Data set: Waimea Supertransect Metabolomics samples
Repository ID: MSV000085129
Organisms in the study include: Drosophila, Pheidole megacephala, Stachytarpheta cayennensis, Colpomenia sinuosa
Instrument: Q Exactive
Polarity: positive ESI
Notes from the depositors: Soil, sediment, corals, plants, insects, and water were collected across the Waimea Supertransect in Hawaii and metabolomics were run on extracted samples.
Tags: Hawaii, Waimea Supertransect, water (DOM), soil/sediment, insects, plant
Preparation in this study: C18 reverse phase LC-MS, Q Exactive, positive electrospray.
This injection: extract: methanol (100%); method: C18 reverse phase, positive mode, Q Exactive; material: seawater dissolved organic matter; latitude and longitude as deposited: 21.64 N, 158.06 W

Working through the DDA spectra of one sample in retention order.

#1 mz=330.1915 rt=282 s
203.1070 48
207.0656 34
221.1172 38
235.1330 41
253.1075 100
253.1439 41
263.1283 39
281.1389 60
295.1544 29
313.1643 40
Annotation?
C16H28NO6+; most likely C16H24O6 as [M+NH4]+. No structure assigned.
Annotated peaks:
203.1070 = C13H15O2+
221.1172 = C13H17O3+
235.1330 = C14H19O3+ (loss of C2H9NO3)
253.1075 = C13H17O5+ (loss of C3H11NO)
253.1439 = C14H21O4+ (loss of C2H7NO2)
263.1283 = C15H19O4+ (loss of CH9NO2)
281.1389 = C15H21O5+ (loss of CH7NO)
295.1544 = C16H23O5+ (loss of H2O + NH3)
313.1643 = C16H25O6+ (loss of NH3)

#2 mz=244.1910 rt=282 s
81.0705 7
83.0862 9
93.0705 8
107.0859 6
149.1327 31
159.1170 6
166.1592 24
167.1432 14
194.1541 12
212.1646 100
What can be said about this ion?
C13H26NO3+; most likely C13H25NO3 as [M+H]+. No structure assigned. Likely class: Fatty Acyls.
Annotated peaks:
81.0705 = C6H9+
83.0862 = C6H11+
93.0705 = C7H9+
107.0859 = C8H11+
149.1327 = C11H17+ (loss of C2H9NO3)
159.1170 = C12H15+ (loss of CH11NO3)
166.1592 = C11H20N+ (loss of C2H6O3)
167.1432 = C11H19O+ (loss of C2H7NO2)
194.1541 = C12H20NO+ (loss of CH6O2)
212.1646 = C12H22NO2+ (loss of CH4O)

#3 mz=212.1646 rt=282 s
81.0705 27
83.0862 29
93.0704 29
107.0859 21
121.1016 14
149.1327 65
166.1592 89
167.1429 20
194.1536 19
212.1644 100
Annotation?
The ion is C12H22NO2+.
Annotated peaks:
81.0705 = C6H9+
83.0862 = C6H11+
93.0704 = C7H9+
107.0859 = C8H11+
121.1016 = C9H13+ (loss of C3H9NO2)
149.1327 = C11H17+ (loss of CH5NO2)
166.1592 = C11H20N+ (loss of CH2O2)
167.1429 = C11H19O+ (loss of CH3NO)
194.1536 = C12H20NO+ (loss of H2O)
212.1644 = C12H22NO2+ (precursor)

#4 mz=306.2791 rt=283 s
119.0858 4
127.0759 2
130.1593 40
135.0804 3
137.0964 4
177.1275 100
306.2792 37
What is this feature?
C20H36NO+; most likely C20H35NO as [M+H]+. No structure assigned. Likely class: Benzene and substituted derivatives.
Annotated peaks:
130.1593 = C8H20N+
137.0964 = C9H13O+
177.1275 = C12H17O+
306.2792 = C20H36NO+ (precursor)
Possible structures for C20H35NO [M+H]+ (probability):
2-tert-butyl-6-[(dibutylamino)methyl]-4-methylphenol, CCCCN(CCCC)Cc1cc(C)cc(C(C)(C)C)c1O 0.34
2-tert-butyl-4-[(dibutylamino)methyl]-6-methylphenol, CCCCN(CCCC)Cc1cc(C)c(O)c(C(C)(C)C)c1 0.04
other 0.62

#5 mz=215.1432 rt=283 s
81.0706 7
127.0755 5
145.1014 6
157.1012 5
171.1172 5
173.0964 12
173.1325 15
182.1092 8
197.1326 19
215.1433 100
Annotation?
The ion is C15H19O+. Likely class: Prenol lipids.
Annotated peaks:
81.0706 = C6H9+
145.1014 = C11H13+ (loss of C4H6O)
157.1012 = C12H13+ (loss of C3H6O)
171.1172 = C13H15+ (loss of C2H4O)
173.0964 = C12H13O+ (loss of C3H6)
173.1325 = C13H17+ (loss of C2H2O)
182.1092 = C14H14+•
197.1326 = C15H17+ (loss of H2O)
215.1433 = C15H19O+ (precursor)

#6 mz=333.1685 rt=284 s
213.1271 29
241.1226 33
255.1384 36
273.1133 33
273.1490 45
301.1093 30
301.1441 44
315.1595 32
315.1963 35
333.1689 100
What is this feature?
The ion is C19H25O5+.
Annotated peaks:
213.1271 = C15H17O+
241.1226 = C16H17O2+ (loss of C3H8O3)
255.1384 = C17H19O2+ (loss of C2H6O3)
273.1133 = C16H17O4+ (loss of C3H8O)
273.1490 = C17H21O3+ (loss of C2H4O2)
301.1441 = C18H21O4+ (loss of CH4O)
315.1595 = C19H23O4+ (loss of H2O)
333.1689 = C19H25O5+ (precursor)

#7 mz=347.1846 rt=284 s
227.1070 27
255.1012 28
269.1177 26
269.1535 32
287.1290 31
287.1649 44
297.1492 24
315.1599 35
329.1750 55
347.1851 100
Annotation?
The ion is C20H27O5+.
Annotated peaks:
227.1070 = C15H15O2+
269.1177 = C17H17O3+ (loss of C3H10O2)
269.1535 = C18H21O2+ (loss of C2H6O3)
287.1290 = C17H19O4+ (loss of C3H8O)
287.1649 = C18H23O3+ (loss of C2H4O2)
297.1492 = C19H21O3+ (loss of CH6O2)
315.1599 = C19H23O4+ (loss of CH4O)
329.1750 = C20H25O4+ (loss of H2O)
347.1851 = C20H27O5+ (precursor)

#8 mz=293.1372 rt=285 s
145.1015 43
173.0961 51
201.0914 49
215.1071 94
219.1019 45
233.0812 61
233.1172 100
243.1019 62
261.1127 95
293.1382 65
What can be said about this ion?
The ion is C16H21O5+.
Annotated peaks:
145.1015 = C11H13+
173.0961 = C12H13O+
201.0914 = C13H13O2+ (loss of C3H8O3)
215.1071 = C14H15O2+ (loss of C2H6O3)
219.1019 = C13H15O3+ (loss of C3H6O2)
233.0812 = C13H13O4+ (loss of C3H8O)
233.1172 = C14H17O3+ (loss of C2H4O2)
243.1019 = C15H15O3+ (loss of CH6O2)
261.1127 = C15H17O4+ (loss of CH4O)
293.1382 = C16H21O5+ (precursor)

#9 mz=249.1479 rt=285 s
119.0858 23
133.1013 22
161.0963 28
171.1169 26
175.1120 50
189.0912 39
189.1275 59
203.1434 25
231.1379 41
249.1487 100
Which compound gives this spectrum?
The ion is C15H21O3+.
Annotated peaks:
119.0858 = C9H11+
133.1013 = C10H13+
161.0963 = C11H13O+ (loss of C4H8O2)
171.1169 = C13H15+ (loss of C2H6O3)
175.1120 = C12H15O+ (loss of C3H6O2)
189.0912 = C12H13O2+ (loss of C3H8O)
189.1275 = C13H17O+ (loss of C2H4O2)
203.1434 = C14H19O+ (loss of CH2O2)
231.1379 = C15H19O2+ (loss of H2O)
249.1487 = C15H21O3+ (precursor)

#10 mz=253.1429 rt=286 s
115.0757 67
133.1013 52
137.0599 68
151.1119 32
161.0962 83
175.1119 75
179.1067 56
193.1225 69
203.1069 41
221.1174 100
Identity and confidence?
C14H21O4+; most likely C14H20O4 as [M+H]+. No structure assigned.
Annotated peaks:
115.0757 = C6H11O2+
133.1013 = C10H13+
137.0599 = C8H9O2+
151.1119 = C10H15O+
161.0962 = C11H13O+ (loss of C3H8O3)
175.1119 = C12H15O+ (loss of C2H6O3)
179.1067 = C11H15O2+ (loss of C3H6O2)
193.1225 = C12H17O2+ (loss of C2H4O2)
203.1069 = C13H15O2+ (loss of CH6O2)
221.1174 = C13H17O3+ (loss of CH4O)

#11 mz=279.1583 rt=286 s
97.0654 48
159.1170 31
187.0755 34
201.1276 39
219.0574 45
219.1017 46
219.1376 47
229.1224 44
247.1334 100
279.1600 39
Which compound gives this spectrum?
The ion is C16H23O4+.
Annotated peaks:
97.0654 = C6H9O+
159.1170 = C12H15+
201.1276 = C14H17O+ (loss of C2H6O3)
219.1017 = C13H15O3+ (loss of C3H8O)
219.1376 = C14H19O2+ (loss of C2H4O2)
229.1224 = C15H17O2+ (loss of CH6O2)
247.1334 = C15H19O3+ (loss of CH4O)
279.1600 = C16H23O4+ (precursor)

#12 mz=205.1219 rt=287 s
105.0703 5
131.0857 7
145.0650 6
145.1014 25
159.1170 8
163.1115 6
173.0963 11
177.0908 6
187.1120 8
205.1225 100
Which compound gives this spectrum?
The ion is C13H17O2+.
Annotated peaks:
105.0703 = C8H9+
131.0857 = C10H11+ (loss of C3H6O2)
145.0650 = C10H9O+ (loss of C3H8O)
145.1014 = C11H13+ (loss of C2H4O2)
159.1170 = C12H15+ (loss of CH2O2)
163.1115 = C11H15O+ (loss of C2H2O)
173.0963 = C12H13O+ (loss of CH4O)
177.0908 = C11H13O2+ (loss of C2H4)
187.1120 = C13H15O+ (loss of H2O)
205.1225 = C13H17O2+ (precursor)

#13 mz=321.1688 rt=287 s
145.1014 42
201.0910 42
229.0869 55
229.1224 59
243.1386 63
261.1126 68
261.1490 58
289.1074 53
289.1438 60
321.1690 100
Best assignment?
The ion is C18H25O5+.
Annotated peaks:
145.1014 = C11H13+
201.0910 = C13H13O2+
229.1224 = C15H17O2+ (loss of C3H8O3)
243.1386 = C16H19O2+ (loss of C2H6O3)
261.1126 = C15H17O4+ (loss of C3H8O)
261.1490 = C16H21O3+ (loss of C2H4O2)
289.1438 = C17H21O4+ (loss of CH4O)
321.1690 = C18H25O5+ (precursor)

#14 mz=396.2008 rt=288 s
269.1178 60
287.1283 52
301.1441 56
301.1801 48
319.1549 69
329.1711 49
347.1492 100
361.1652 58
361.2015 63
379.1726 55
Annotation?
The ion is C20H30NO7+.
Annotated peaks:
269.1178 = C17H17O3+
287.1283 = C17H19O4+
301.1441 = C18H21O4+ (loss of C2H9NO3)
301.1801 = C19H25O3+ (loss of CH5NO4)
319.1549 = C18H23O5+ (loss of C2H7NO2)
347.1492 = C19H23O6+ (loss of CH7NO)
361.1652 = C20H25O6+ (loss of H2O + NH3)

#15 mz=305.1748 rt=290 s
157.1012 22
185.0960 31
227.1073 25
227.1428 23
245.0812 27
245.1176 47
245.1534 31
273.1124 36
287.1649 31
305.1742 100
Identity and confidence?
The ion is C18H25O4+.
Annotated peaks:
157.1012 = C12H13+
185.0960 = C13H13O+
227.1073 = C15H15O2+ (loss of C3H10O2)
227.1428 = C16H19O+ (loss of C2H6O3)
245.1176 = C15H17O3+ (loss of C3H8O)
245.1534 = C16H21O2+ (loss of C2H4O2)
287.1649 = C18H23O3+ (loss of H2O)
305.1742 = C18H25O4+ (precursor)

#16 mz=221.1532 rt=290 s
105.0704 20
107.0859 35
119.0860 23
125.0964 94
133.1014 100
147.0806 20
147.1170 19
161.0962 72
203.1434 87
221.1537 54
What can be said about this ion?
The ion is C14H21O2+.
Annotated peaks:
105.0704 = C8H9+
107.0859 = C8H11+
119.0860 = C9H11+
125.0964 = C8H13O+ (loss of C6H8O)
133.1014 = C10H13+ (loss of C4H8O2)
147.0806 = C10H11O+ (loss of C4H10O)
147.1170 = C11H15+ (loss of C3H6O2)
161.0962 = C11H13O+ (loss of C3H8O)
203.1434 = C14H19O+ (loss of H2O)
221.1537 = C14H21O2+ (precursor)

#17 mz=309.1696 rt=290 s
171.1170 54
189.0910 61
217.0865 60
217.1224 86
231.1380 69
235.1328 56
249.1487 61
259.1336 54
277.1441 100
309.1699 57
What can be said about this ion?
The ion is C17H25O5+.
Annotated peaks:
171.1170 = C13H15+
189.0910 = C12H13O2+
217.1224 = C14H17O2+ (loss of C3H8O3)
231.1380 = C15H19O2+ (loss of C2H6O3)
235.1328 = C14H19O3+ (loss of C3H6O2)
249.1487 = C15H21O3+ (loss of C2H4O2)
259.1336 = C16H19O3+ (loss of CH6O2)
277.1441 = C16H21O4+ (loss of CH4O)
309.1699 = C17H25O5+ (precursor)

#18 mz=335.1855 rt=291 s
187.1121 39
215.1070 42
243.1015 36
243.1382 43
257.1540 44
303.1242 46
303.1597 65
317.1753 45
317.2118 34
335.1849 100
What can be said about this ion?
The ion is C19H27O5+.
Annotated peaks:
187.1121 = C13H15O+
215.1070 = C14H15O2+
243.1382 = C16H19O2+ (loss of C3H8O3)
257.1540 = C17H21O2+ (loss of C2H6O3)
303.1597 = C18H23O4+ (loss of CH4O)
317.1753 = C19H25O4+ (loss of H2O)
335.1849 = C19H27O5+ (precursor)

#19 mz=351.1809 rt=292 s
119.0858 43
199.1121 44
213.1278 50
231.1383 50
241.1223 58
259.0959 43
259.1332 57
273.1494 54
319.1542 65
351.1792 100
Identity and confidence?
C19H27O6+; most likely C19H26O6 as [M+H]+. No structure assigned.
Annotated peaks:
119.0858 = C9H11+
199.1121 = C14H15O+
213.1278 = C15H17O+
231.1383 = C15H19O2+
241.1223 = C16H17O2+
259.1332 = C16H19O3+ (loss of C3H8O3)
273.1494 = C17H21O3+ (loss of C2H6O3)
319.1542 = C18H23O5+ (loss of CH4O)
351.1792 = C19H27O6+ (precursor)

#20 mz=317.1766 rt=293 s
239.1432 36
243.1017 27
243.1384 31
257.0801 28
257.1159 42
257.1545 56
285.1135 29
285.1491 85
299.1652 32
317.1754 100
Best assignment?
The ion is C19H25O4+.
Annotated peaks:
239.1432 = C17H19O+ (loss of C2H6O3)
243.1017 = C15H15O3+ (loss of C4H10O)
243.1384 = C16H19O2+ (loss of C3H6O2)
257.1545 = C17H21O2+ (loss of C2H4O2)
285.1491 = C18H21O3+ (loss of CH4O)
299.1652 = C19H23O3+ (loss of H2O)
317.1754 = C19H25O4+ (precursor)

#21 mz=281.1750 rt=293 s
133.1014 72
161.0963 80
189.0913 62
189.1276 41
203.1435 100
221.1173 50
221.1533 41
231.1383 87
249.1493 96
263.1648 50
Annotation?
The ion is C16H25O4+.
Annotated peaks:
133.1014 = C10H13+
161.0963 = C11H13O+
189.1276 = C13H17O+ (loss of C3H8O3)
203.1435 = C14H19O+ (loss of C2H6O3)
221.1173 = C13H17O3+ (loss of C3H8O)
221.1533 = C14H21O2+ (loss of C2H4O2)
231.1383 = C15H19O2+ (loss of CH6O2)
249.1493 = C15H21O3+ (loss of CH4O)
263.1648 = C16H23O3+ (loss of H2O)

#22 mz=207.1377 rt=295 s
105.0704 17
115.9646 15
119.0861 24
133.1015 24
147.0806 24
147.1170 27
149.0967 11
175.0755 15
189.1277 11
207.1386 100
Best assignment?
The ion is C13H19O2+.
Annotated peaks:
105.0704 = C8H9+
119.0861 = C9H11+ (loss of C4H8O2)
133.1015 = C10H13+ (loss of C3H6O2)
147.0806 = C10H11O+ (loss of C3H8O)
147.1170 = C11H15+ (loss of C2H4O2)
149.0967 = C10H13O+ (loss of C3H6O)
189.1277 = C13H17O+ (loss of H2O)
207.1386 = C13H19O2+ (precursor)

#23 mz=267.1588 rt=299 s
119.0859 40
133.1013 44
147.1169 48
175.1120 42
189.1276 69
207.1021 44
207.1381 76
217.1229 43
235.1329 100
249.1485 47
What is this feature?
The ion is C15H23O4+.
Annotated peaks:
119.0859 = C9H11+
133.1013 = C10H13+
147.1169 = C11H15+
175.1120 = C12H15O+ (loss of C3H8O3)
189.1276 = C13H17O+ (loss of C2H6O3)
207.1021 = C12H15O3+ (loss of C3H8O)
207.1381 = C13H19O2+ (loss of C2H4O2)
217.1229 = C14H17O2+ (loss of CH6O2)
235.1329 = C14H19O3+ (loss of CH4O)
249.1485 = C15H21O3+ (loss of H2O)

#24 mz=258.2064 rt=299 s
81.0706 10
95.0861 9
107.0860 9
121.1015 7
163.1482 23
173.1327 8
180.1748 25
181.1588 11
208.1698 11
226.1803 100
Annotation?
C14H28NO3+; most likely C14H27NO3 as [M+H]+. No structure assigned. Likely class: Fatty Acyls.
Annotated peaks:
81.0706 = C6H9+
95.0861 = C7H11+
107.0860 = C8H11+
121.1015 = C9H13+
163.1482 = C12H19+ (loss of C2H9NO3)
173.1327 = C13H17+ (loss of CH11NO3)
180.1748 = C12H22N+ (loss of C2H6O3)
181.1588 = C12H21O+ (loss of C2H7NO2)
208.1698 = C13H22NO+ (loss of CH6O2)
226.1803 = C13H24NO2+ (loss of CH4O)
Possible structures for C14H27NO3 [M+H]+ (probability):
COC(=O)CCCCCCCCCCCC(N)=O (in silico) 0.09
14-amino-14-oxotetradecanoic acid, NC(=O)CCCCCCCCCCCCC(=O)O (in silico) 0.03
other 0.88

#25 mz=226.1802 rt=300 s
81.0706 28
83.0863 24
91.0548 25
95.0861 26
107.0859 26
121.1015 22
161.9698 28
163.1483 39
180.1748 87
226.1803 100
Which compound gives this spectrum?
The ion is C13H24NO2+.
Annotated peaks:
81.0706 = C6H9+
83.0863 = C6H11+
91.0548 = C7H7+
95.0861 = C7H11+
107.0859 = C8H11+
121.1015 = C9H13+
163.1483 = C12H19+ (loss of CH5NO2)
180.1748 = C12H22N+ (loss of CH2O2)
226.1803 = C13H24NO2+ (precursor)
Possible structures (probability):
13-amino-13-oxotridecanoic acid, NC(=O)CCCCCCCCCCCC(=O)O as [M+H-H2O]+ (in silico) 0.09
azacyclotetradecane-2,14-dione, O=C1CCCCCCCCCCCC(=O)N1 as [M+H]+ 0.05
other 0.86

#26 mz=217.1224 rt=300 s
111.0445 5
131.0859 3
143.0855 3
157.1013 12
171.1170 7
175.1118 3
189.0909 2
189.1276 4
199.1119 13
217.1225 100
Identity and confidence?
The ion is C14H17O2+. Possibly an in-source product of 23.
Annotated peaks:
111.0445 = C6H7O2+
131.0859 = C10H11+ (loss of C4H6O2)
143.0855 = C11H11+ (loss of C3H6O2)
157.1013 = C12H13+ (loss of C2H4O2)
171.1170 = C13H15+ (loss of CH2O2)
175.1118 = C12H15O+ (loss of C2H2O)
189.0909 = C12H13O2+ (loss of C2H4)
189.1276 = C13H17O+ (loss of CO)
199.1119 = C14H15O+ (loss of H2O)
217.1225 = C14H17O2+ (precursor)

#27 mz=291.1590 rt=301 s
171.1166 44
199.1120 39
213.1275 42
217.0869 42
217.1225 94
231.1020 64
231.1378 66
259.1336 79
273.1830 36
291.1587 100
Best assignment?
The ion is C17H23O4+.
Annotated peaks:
171.1166 = C13H15+
199.1120 = C14H15O+ (loss of C3H8O3)
213.1275 = C15H17O+ (loss of C2H6O3)
217.0869 = C13H13O3+ (loss of C4H10O)
217.1225 = C14H17O2+ (loss of C3H6O2)
231.1020 = C14H15O3+ (loss of C3H8O)
231.1378 = C15H19O2+ (loss of C2H4O2)
259.1336 = C16H19O3+ (loss of CH4O)
291.1587 = C17H23O4+ (precursor)

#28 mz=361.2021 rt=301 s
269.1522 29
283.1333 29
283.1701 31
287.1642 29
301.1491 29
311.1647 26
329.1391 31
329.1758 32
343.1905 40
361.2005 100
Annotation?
The ion is C21H29O5+.
Annotated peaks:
283.1333 = C18H19O3+ (loss of C3H10O2)
283.1701 = C19H23O2+ (loss of C2H6O3)
287.1642 = C18H23O3+ (loss of C3H6O2)
311.1647 = C20H23O3+ (loss of CH6O2)
329.1758 = C20H25O4+ (loss of CH4O)
343.1905 = C21H27O4+ (loss of H2O)
361.2005 = C21H29O5+ (precursor)

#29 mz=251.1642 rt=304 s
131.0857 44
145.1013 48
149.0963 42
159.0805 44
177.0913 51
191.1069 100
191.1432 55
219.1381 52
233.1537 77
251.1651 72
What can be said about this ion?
C15H23O3+; most likely C15H22O3 as [M+H]+. No structure assigned.
Annotated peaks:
131.0857 = C10H11+
145.1013 = C11H13+
149.0963 = C10H13O+
177.0913 = C11H13O2+ (loss of C4H10O)
191.1069 = C12H15O2+ (loss of C3H8O)
191.1432 = C13H19O+ (loss of C2H4O2)
219.1381 = C14H19O2+ (loss of CH4O)
233.1537 = C15H21O2+ (loss of H2O)
251.1651 = C15H23O3+ (precursor)

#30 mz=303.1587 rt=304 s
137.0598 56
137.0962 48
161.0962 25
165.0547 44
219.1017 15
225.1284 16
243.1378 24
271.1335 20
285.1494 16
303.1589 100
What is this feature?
The ion is C18H23O4+.
Annotated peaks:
137.0598 = C8H9O2+
137.0962 = C9H13O+
161.0962 = C11H13O+
165.0547 = C9H9O3+
219.1017 = C13H15O3+ (loss of C5H8O)
225.1284 = C16H17O+ (loss of C2H6O3)
243.1378 = C16H19O2+ (loss of C2H4O2)
271.1335 = C17H19O3+ (loss of CH4O)
285.1494 = C18H21O3+ (loss of H2O)
303.1589 = C18H23O4+ (precursor)

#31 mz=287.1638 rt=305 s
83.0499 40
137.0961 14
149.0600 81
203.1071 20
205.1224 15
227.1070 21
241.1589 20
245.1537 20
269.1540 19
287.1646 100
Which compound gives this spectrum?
The ion is C18H23O3+.
Annotated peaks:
83.0499 = C5H7O+
137.0961 = C9H13O+
149.0600 = C9H9O2+
203.1071 = C13H15O2+ (loss of C5H8O)
205.1224 = C13H17O2+ (loss of C5H6O)
227.1070 = C15H15O2+ (loss of C3H8O)
241.1589 = C17H21O+ (loss of CH2O2)
245.1537 = C16H21O2+ (loss of C2H2O)
269.1540 = C18H21O2+ (loss of H2O)
287.1646 = C18H23O3+ (precursor)

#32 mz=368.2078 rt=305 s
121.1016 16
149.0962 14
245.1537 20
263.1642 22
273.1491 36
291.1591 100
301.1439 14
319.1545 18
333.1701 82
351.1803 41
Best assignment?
C19H30NO6+; most likely C19H26O6 as [M+NH4]+. No structure assigned.
Annotated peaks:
121.1016 = C9H13+
149.0962 = C10H13O+
245.1537 = C16H21O2+
263.1642 = C16H23O3+
273.1491 = C17H21O3+ (loss of C2H9NO3)
291.1591 = C17H23O4+ (loss of C2H7NO2)
301.1439 = C18H21O4+ (loss of CH9NO2)
319.1545 = C18H23O5+ (loss of CH7NO)
333.1701 = C19H25O5+ (loss of H2O + NH3)
351.1803 = C19H27O6+ (loss of NH3)

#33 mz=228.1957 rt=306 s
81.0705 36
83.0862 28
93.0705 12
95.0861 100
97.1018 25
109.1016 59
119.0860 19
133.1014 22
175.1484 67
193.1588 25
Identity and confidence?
The ion is C13H26NO2+. Likely class: Fatty Acyls.
Annotated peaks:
81.0705 = C6H9+
83.0862 = C6H11+
93.0705 = C7H9+
95.0861 = C7H11+
97.1018 = C7H13+
109.1016 = C8H13+
119.0860 = C9H11+
133.1014 = C10H13+ (loss of C3H13NO2)
175.1484 = C13H19+ (loss of 2 H2O + NH3)
193.1588 = C13H21O+ (loss of H2O + NH3)

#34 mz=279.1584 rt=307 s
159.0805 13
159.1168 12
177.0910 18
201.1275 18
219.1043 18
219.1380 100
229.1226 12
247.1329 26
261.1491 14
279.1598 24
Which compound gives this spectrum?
The ion is C16H23O4+.
Annotated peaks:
159.0805 = C11H11O+
159.1168 = C12H15+
177.0910 = C11H13O2+
201.1275 = C14H17O+ (loss of C2H6O3)
219.1380 = C14H19O2+ (loss of C2H4O2)
229.1226 = C15H17O2+ (loss of CH6O2)
247.1329 = C15H19O3+ (loss of CH4O)
261.1491 = C16H21O3+ (loss of H2O)
279.1598 = C16H23O4+ (precursor)

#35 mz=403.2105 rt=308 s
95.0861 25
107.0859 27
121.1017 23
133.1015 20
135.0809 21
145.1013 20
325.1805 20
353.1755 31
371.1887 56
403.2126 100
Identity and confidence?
The ion is C23H31O6+.
Annotated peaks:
95.0861 = C7H11+
107.0859 = C8H11+
121.1017 = C9H13+
133.1015 = C10H13+
135.0809 = C9H11O+
145.1013 = C11H13+
325.1805 = C21H25O3+ (loss of C2H6O3)
353.1755 = C22H25O4+ (loss of CH6O2)
371.1887 = C22H27O5+ (loss of CH4O)
403.2126 = C23H31O6+ (precursor)

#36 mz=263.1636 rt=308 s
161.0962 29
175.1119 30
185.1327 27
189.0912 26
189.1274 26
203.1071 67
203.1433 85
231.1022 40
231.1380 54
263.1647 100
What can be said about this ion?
Level 3: related to the [M+H]+ ion of Damsin, C=C1C(=O)OC2C1CCC(C)C1CCC(=O)C12C, with +CH2 (+14.0157 Da). So [M+H]+ of C16H22O3. The link is tentative. Possibly an in-source product of 32.
Annotated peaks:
161.0962 = C11H13O+
175.1119 = C12H15O+ (loss of C4H8O2)
185.1327 = C14H17+ (loss of C2H6O3)
189.0912 = C12H13O2+ (loss of C4H10O)
189.1274 = C13H17O+ (loss of C3H6O2)
203.1071 = C13H15O2+ (loss of C3H8O)
203.1433 = C14H19O+ (loss of C2H4O2)
231.1380 = C15H19O2+ (loss of CH4O)
263.1647 = C16H23O3+ (precursor)

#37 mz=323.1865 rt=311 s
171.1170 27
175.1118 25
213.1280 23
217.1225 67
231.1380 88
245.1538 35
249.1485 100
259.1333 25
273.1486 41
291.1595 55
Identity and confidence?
The ion is C18H27O5+.
Annotated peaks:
171.1170 = C13H15+
175.1118 = C12H15O+
213.1280 = C15H17O+
217.1225 = C14H17O2+
231.1380 = C15H19O2+ (loss of C3H8O3)
245.1538 = C16H21O2+ (loss of C2H6O3)
249.1485 = C15H21O3+ (loss of C3H6O2)
259.1333 = C16H19O3+ (loss of C2H8O2)
273.1486 = C17H21O3+ (loss of CH6O2)
291.1595 = C17H23O4+ (loss of CH4O)

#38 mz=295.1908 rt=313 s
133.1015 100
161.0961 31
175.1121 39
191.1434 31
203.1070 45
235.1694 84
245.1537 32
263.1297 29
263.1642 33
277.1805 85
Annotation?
The ion is C17H27O4+.
Annotated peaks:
133.1015 = C10H13+
161.0961 = C11H13O+
175.1121 = C12H15O+
191.1434 = C13H19O+
235.1694 = C15H23O2+ (loss of C2H4O2)
245.1537 = C16H21O2+ (loss of CH6O2)
263.1642 = C16H23O3+ (loss of CH4O)
277.1805 = C17H25O3+ (loss of H2O)
